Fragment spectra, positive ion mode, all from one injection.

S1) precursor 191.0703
115.0546:100[C9H7+ (C2H4O3 lost)] 97.0289:96[C5H5O2+ (C6H6O lost)] 117.0702:91[C9H9+ (C2H2O3 lost)] 191.0699:88[precursor] 125.0235:86[C6H5O3+ (C5H6 lost)] 109.0288:84[C6H5O2+ (C5H6O lost)] 160.0520:72[C10H8O2+•] 173.0597:66[C11H9O2+ (H2O lost)] 121.0289:61[C7H5O2+ (C4H6O lost)] 161.0600:57[C10H9O2+ (CH2O lost)] 105.0704:49[C8H9+ (C3H2O3 lost)] 133.0648:39[C9H9O+ (C2H2O2 lost)] 107.0494:39[C7H7O+ (C4H4O2 lost)] 91.0548:32[C7H7+] 145.0650:29[C10H9O+ (CH2O2 lost)] 81.0342:27[C5H5O+] 121.0649:25[C8H9O+ (C3H2O2 lost)] 95.0497:22[C6H7O+ (C5H4O2 lost)] 69.0341:22[C4H5O+] 79.0549:19[C6H7+] 163.0748:18[C10H11O2+ (CO lost)] 135.0807:13[C9H11O+ (C2O2 lost)] 131.0494:12[C9H7O+ (C2H4O2 lost)] 55.0186:10[C3H3O+] 131.0687:9 147.0110:8 143.0495:7[C10H7O+ (CH4O2 lost)] 132.0569:7
What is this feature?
Composition C11H11O3+; not identified further. Confidence 1.00. tR 26 s.

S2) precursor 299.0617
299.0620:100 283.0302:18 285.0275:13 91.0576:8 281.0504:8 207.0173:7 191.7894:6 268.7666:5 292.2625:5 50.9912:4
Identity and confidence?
Unknown. tR 26 s.

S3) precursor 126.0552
108.0447:100[C6H6NO+ (H2O lost)] 80.0501:27[C5H6N+ (CH2O2 lost)] 126.0552:21[precursor]
What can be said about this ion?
Ion C6H8NO2+, likely [M+H]+ of C6H7NO2; structure open. Confidence 0.89. tR 27 s.

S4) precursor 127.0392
127.0393:100[precursor] 109.0288:11[C6H5O2+ (H2O lost)] 109.0479:6 81.0341:5[C5H5O+ (CH2O2 lost)] 110.0239:5 55.9351:3 53.0393:2[C4H5+ (C2H2O3 lost)] 116.9665:2 84.0451:2 55.0185:1[C3H3O+ (C3H4O2 lost)] 81.0533:1 99.0444:1[C5H7O2+ (CO lost)] 71.0499:1[C4H7O+ (C2O2 lost)] 81.0704:1 57.0341:1[C3H5O+ (C3H2O2 lost)] 82.0292:1 56.0501:1
Which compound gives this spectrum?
Composition C6H7O3+; not identified further. Confidence 1.00. tR 27 s.

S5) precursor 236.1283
190.1226:100[C12H16NO+ (CH2O2 lost)] 119.0732:31[C8H9N+•] 172.0964:25[C8H14NO3+ (C5H4 lost)] 236.1278:14[precursor] 172.1123:13[C12H14N+ (CH2O2 + H2O lost)] 126.0916:10[C7H12NO+] 200.0703:7 91.0545:6[C7H7+] 70.0657:6[C4H8N+] 218.0806:6 87.0681:6 120.0808:6[C8H10N+] 166.0533:5 74.0242:4[C2H4NO2+] 56.0501:4 162.0543:4 146.0597:4
Best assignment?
Ion C13H18NO3+, likely [M+H]+ of C13H17NO3; structure open. Likely class: Carboxylic acids and derivatives. Confidence 0.96. tR 27 s.
Ranked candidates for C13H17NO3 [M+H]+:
CC(=O)C(C)NC(Cc1ccccc1)C(=O)O (in silico), p=15%
none of these, p=85%

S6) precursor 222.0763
176.0707:100[C10H10NO2+ (CH2O2 lost)] 204.0659:65[C11H10NO3+ (H2O lost)] 124.0395:28[C6H6NO2+ (C5H6O2 lost)] 125.0472:16[C6H7NO2+•] 176.1075:15 91.0580:15 138.0553:13[C7H8NO2+ (C4H4O2 lost)] 222.0762:11[precursor] 162.0914:8 73.0475:7 204.1008:7 110.0606:7[C6H8NO+] 148.1125:7 148.0759:6[C9H10NO+ (C2H2O3 lost)] 194.1179:5 149.0595:3 82.0658:3 177.1283:3 158.0596:3
Which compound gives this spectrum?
Ion C11H12NO4+, likely [M+H]+ of C11H11NO4; structure open. Confidence 0.95. tR 27 s.

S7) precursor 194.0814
194.0813:100[precursor] 176.0708:35[C10H10NO2+ (H2O lost)] 148.0756:26[C9H10NO+ (CH2O2 lost)] 138.0548:9[C7H8NO2+ (C3H4O lost)] 149.0596:8[C9H9O2+ (CH3NO lost)] 135.0441:7[C8H7O2+ (C2H5NO lost)] 136.0752:7[C8H10NO+ (C2H2O2 lost)] 81.0340:6[C5H5O+] 148.1116:4 176.1070:4 150.0911:4[C9H12NO+ (CO2 lost)] 170.9722:4 114.9713:3 147.0672:3 181.9654:3
What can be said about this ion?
Composition C10H12NO3+; not identified further. Confidence 0.99. tR 29 s.

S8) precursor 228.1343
211.1077:100[C10H15N2O3+ (NH3 lost)] 141.1022:76[C7H13N2O+ (C3H5NO2 lost)] 169.0970:55[C8H13N2O2+ (C2H5NO lost)] 113.0349:23[C4H5N2O2+] 220.9954:19 85.0402:16[C3H5N2O+] 182.0969:16 113.1075:12[C6H13N2+] 86.0972:7[C5H12N+] 72.9377:7 57.0705:5[C4H9+] 165.0698:4 90.9484:4 133.0650:4[C9H9O+ (CH9N3O2 lost)] 131.9741:4 183.0256:3 176.9428:3
Which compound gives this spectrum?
Ion C10H18N3O3+, likely [M+H]+ of C10H17N3O3; structure open. Likely class: Carboxylic acids and derivatives. Confidence 0.88. tR 30 s.
Ranked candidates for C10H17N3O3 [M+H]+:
Cordycedipeptide A, CCC(C)C1NC(=O)C(CC(N)=O)NC1=O, p=39%
CC(C)CC1NC(=O)C(CC(N)=O)NC1=O, p=20%
none of these, p=41%

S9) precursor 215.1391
169.1336:100[C9H17N2O+ (CH2O2 lost)] 141.1023:57[C7H13N2O+ (C3H6O2 lost)] 86.0969:52[C5H12N+] 197.1286:33[C10H17N2O2+ (H2O lost)] 74.0971:26[C4H12N+] 141.1388:23[C8H17N2+ (C2H2O3 lost)] 99.0446:21[C5H7O2+] 108.0447:21[C6H6NO+] 109.0652:16[C7H9O+] 215.1383:16[precursor] 151.0755:15[C9H11O2+ (CH8N2O lost)] 56.0502:15[C3H6N+] 58.0658:14[C3H8N+] 85.0402:12[C3H5N2O+] 74.0606:12[C3H8NO+] 113.0712:11[C5H9N2O+] 141.0660:10[C6H9N2O2+ (C4H10O lost)] 187.1446:9[C9H19N2O2+ (CO lost)] 55.0549:8[C4H7+] 116.0530:8 137.0595:8[C8H9O2+ (C2H10N2O lost)] 69.0704:8[C5H9+] 101.0719:7[C4H9N2O+] 71.0498:7[C4H7O+] 113.1075:7[C6H13N2+] 95.0494:7[C6H7O+] 69.0340:6[C4H5O+] 101.0236:6[C4H5O3+]
Identity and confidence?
Ion C10H19N2O3+, likely [M+H]+ of C10H18N2O3; structure open. Confidence 0.94. tR 30 s.
Ranked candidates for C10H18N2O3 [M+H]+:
CC(C)CC1NC(=O)C(C(C)O)NC1=O, p=20%
3-butan-2-yl-6-(1-hydroxyethyl)piperazine-2,5-dione, CCC(C)C1NC(=O)C(C(C)O)NC1=O (in silico), p=8%
none of these, p=72%

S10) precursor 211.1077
141.1023:100[C7H13N2O+ (C3H2O2 lost)] 70.0658:61[C4H8N+] 86.0969:58[C5H12N+] 113.1077:54[C6H13N2+ (C4H2O3 lost)] 85.0403:38[C3H5N2O+] 169.0974:38[C8H13N2O2+ (C2H2O lost)] 211.1075:29[precursor] 113.0348:29[C4H5N2O2+ (C6H10O lost)] 98.0603:19[C5H8NO+] 183.1490:16 130.9823:8 145.9973:8 151.0871:7[C8H11N2O+ (C2H4O2 lost)] 138.1276:7 50.9262:6 96.0807:6[C6H10N+] 63.8863:5
Identity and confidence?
Composition C10H15N2O3+; not identified further. Likely class: Carboxylic acids and derivatives. Confidence 0.99. tR 31 s.

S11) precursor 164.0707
164.0705:100[precursor] 122.0597:8[C7H8NO+ (C2H2O lost)] 136.0754:6[C8H10NO+ (CO lost)] 57.0496:4
Which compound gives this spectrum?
Ion C9H10NO2+, likely [M+H]+ of C9H9NO2; structure open. Confidence 0.92. tR 33 s.
Ranked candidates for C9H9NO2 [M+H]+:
7-amino-3,4-dihydrochromen-2-one, Nc1ccc2c(c1)OC(=O)CC2, p=27%
4-Acetamidobenzaldehyde, CC(=O)Nc1ccc(C=O)cc1, p=16%
1-(2,3-dihydrofuro[2,3-b]pyridin-6-yl)ethanone, CC(=O)c1ccc2c(n1)OCC2, p=4%
5-hydroxy-3,4-dihydro-2(1h)-quinolinone, O=C1CCc2c(O)cccc2N1, p=3%
none of these, p=50%

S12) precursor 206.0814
206.0815:100[precursor] 150.0914:30[C9H12NO+ (C2O2 lost)] 116.0533:24 122.0603:15[C7H8NO+ (C4H4O2 lost)] 149.0830:10[C9H11NO+•] 178.0865:8[C10H12NO2+ (CO lost)] 88.0220:6 160.0755:6[C10H10NO+ (CH2O2 lost)] 81.0336:5[C5H5O+] 54.9346:4 114.9897:4
What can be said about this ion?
Composition C11H12NO3+; not identified further. Confidence 0.99. tR 38 s.
Ranked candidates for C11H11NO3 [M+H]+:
C#CCCC(=O)Nc1c(O)cccc1O (in silico), p=16%
none of these, p=84%

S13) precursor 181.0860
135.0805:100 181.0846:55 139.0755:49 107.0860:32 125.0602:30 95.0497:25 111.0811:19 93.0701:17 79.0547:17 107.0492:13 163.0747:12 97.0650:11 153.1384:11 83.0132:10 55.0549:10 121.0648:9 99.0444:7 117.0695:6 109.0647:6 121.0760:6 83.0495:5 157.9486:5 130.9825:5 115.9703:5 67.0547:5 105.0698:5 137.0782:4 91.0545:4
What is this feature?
No confident match or formula. tR 40 s.

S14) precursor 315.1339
283.1079:100[C16H15N2O3+ (CH4O lost)] 239.0816:34[C14H11N2O2+ (C3H8O2 lost)] 211.0863:24[C13H11N2O+] 265.0972:10[C16H13N2O2+ (CH6O2 lost)] 185.0691:9 247.0877:9[C16H11N2O+ (CH8O3 lost)] 128.9017:6 134.9900:6
Best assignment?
Ion C17H19N2O4+, likely [M+H]+ of C17H18N2O4; structure open. Likely class: Harmala alkaloids. Confidence 0.98. tR 43 s.
Ranked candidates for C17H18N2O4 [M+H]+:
COC(CC(=O)c1nccc2c1[nH]c1ccccc12)C(O)CO (in silico), p=18%
none of these, p=82%

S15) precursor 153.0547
107.0495:100[C7H7O+ (CH2O2 lost)] 135.0442:55[C8H7O2+ (H2O lost)] 129.9856:12 95.0497:10[C6H7O+ (C2H2O2 lost)] 135.0915:6 153.0539:5[precursor] 111.0808:4
Best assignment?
Ion C8H9O3+, likely [M+H]+ of C8H8O3; structure open. Confidence 0.95. tR 45 s.
Ranked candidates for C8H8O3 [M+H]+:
4-hydroxyphenylacetic acid, O=C(O)Cc1ccc(O)cc1, p=5%
2-Hydroxyphenylacetic acid, O=C(O)Cc1ccccc1O, p=5%
Phenoxyacetic acid, O=C(O)COc1ccccc1, p=4%
2,4'-dihydroxyacetophenone, O=C(CO)c1ccc(O)cc1, p=3%
none of these, p=83%

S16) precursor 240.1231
152.0706:100[C8H10NO2+ (C4H8O2 lost)] 134.0602:24[C8H8NO+] 150.0551:11[C8H8NO2+ (C4H10O2 lost)] 240.1235:7[precursor] 228.0969:4 222.1119:4 105.1379:4
Annotation?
Ion C12H18NO4+, likely [M+H]+ of C12H17NO4; structure open. Likely class: Pyridines and derivatives. Confidence 0.99. tR 46 s.
Ranked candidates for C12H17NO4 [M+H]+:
CCCC(=O)OCc1cnc(C)c(O)c1CO (in silico), p=14%
CCCC(=O)OCc1c(CO)cnc(C)c1O (in silico), p=3%
none of these, p=83%

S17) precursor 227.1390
86.0969:100[C5H12N+] 227.1388:43[precursor] 114.0917:12[C6H12NO+] 114.0552:12[C5H8NO2+] 86.0604:11[C4H8NO+] 181.1339:9[C10H17N2O+ (CH2O2 lost)] 154.1234:7[C9H16NO+ (C2H3NO2 lost)] 209.1283:5[C11H17N2O2+ (H2O lost)] 125.0711:4 96.0816:3
What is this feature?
Ion C11H19N2O3+, likely [M+H]+ of C11H18N2O3; structure open. Likely class: Carboxylic acids and derivatives. Confidence 0.84. tR 49 s.
Ranked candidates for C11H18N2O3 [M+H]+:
cyclo(L-Leu-L-4-Hyp), CC(C)CC1NC(=O)C2CC(O)CN2C1=O, p=15%
CC(C)CC1NC(=O)C2C(O)CCN2C1=O, p=11%
CCC(C)C1NC(=O)C2CC(O)CN2C1=O, p=6%
CCC(C)C1NC(=O)C2C(O)CCN2C1=O, p=4%
CC(C)CC1N=C(O)C2CCC(O)N2C1=O, p=3%
none of these, p=61%

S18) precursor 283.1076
283.1077:100[precursor] 211.0866:92[C13H11N2O+ (C3H4O2 lost)] 239.0815:73[C14H11N2O2+ (C2H4O lost)] 185.0710:26[C11H9N2O+ (C5H6O2 lost)] 268.9732:15 247.0867:13[C16H11N2O+ (2 H2O lost)] 235.0865:9[C15H11N2O+ (CH4O2 lost)] 265.0966:9 213.0653:8 223.0868:5[C14H11N2O+ (C2H4O2 lost)] 91.0578:4 222.0786:3 236.0944:3
Identity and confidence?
Composition C16H15N2O3+; not identified further. Confidence 1.00. tR 53 s.

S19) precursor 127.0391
127.0392:100[precursor] 109.0288:23[C6H5O2+ (H2O lost)] 81.0342:12[C5H5O+ (CH2O2 lost)] 116.9662:5 53.0392:5[C4H5+ (C2H2O3 lost)] 71.0498:4[C4H7O+ (C2O2 lost)] 81.0703:4 55.0185:3[C3H3O+ (C3H4O2 lost)] 110.0238:2 99.0445:2[C5H7O2+ (CO lost)] 109.0652:2 69.0340:2[C4H5O+ (C2H2O2 lost)] 67.9355:1 86.0967:1 67.0547:1 85.9457:1 55.0650:1
What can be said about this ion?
Composition C6H7O3+; not identified further. Confidence 1.00. tR 54 s.

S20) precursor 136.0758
91.0547:100[C7H7+ (CH3NO lost)] 136.0755:14[precursor]
Best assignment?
Composition C8H10NO+; not identified further. Possibly formed in the source. Confidence 1.00. tR 54 s.

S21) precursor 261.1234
136.0757:100[C8H10NO+ tyrosine immonium] 70.0658:96[C4H8N+ pyrrolinium (proline/pyrrolidine immonium)] 261.1233:50[precursor] 107.0495:37[C7H7O+ hydroxybenzyl] 98.0604:23[C5H8NO+] 155.0815:20[C7H11N2O2+] 154.0737:10[C7H10N2O2+•] 233.1286:7[C13H17N2O2+ (CO lost)] 147.0439:6[C9H7O2+] 113.0712:5[C5H9N2O+] 188.1067:3[C12H14NO+ (C2H3NO2 lost)] 119.0495:3[C8H7O+]
What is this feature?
[M+H]+ of cyclo(tyrosyl-prolyl) (C14H16N2O3); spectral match. N12CCCC1C(O)=NC(Cc1ccc(O)cc1)C2=O. (Organic acids and derivatives / Carboxylic acids and derivatives). tR 57 s.

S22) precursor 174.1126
60.0451:100[C2H6NO+] 69.0705:20[C5H9+] 132.0807:6 174.1126:3[precursor]
What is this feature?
Ion C8H16NO3+, likely [M+H]+ of C8H15NO3; structure open. Likely class: Carboxylic acids and derivatives. Confidence 0.91. tR 59 s.

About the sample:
Organisms in the study include: Botrytis cinerea, Bacillus subtilis
Instrument: Q Exactive HF
Preparation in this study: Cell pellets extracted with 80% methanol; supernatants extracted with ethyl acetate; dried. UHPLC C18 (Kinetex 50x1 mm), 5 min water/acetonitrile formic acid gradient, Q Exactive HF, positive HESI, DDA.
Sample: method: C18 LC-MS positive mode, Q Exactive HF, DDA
Data set: Botrytis-Bacillus - Interaction
Repository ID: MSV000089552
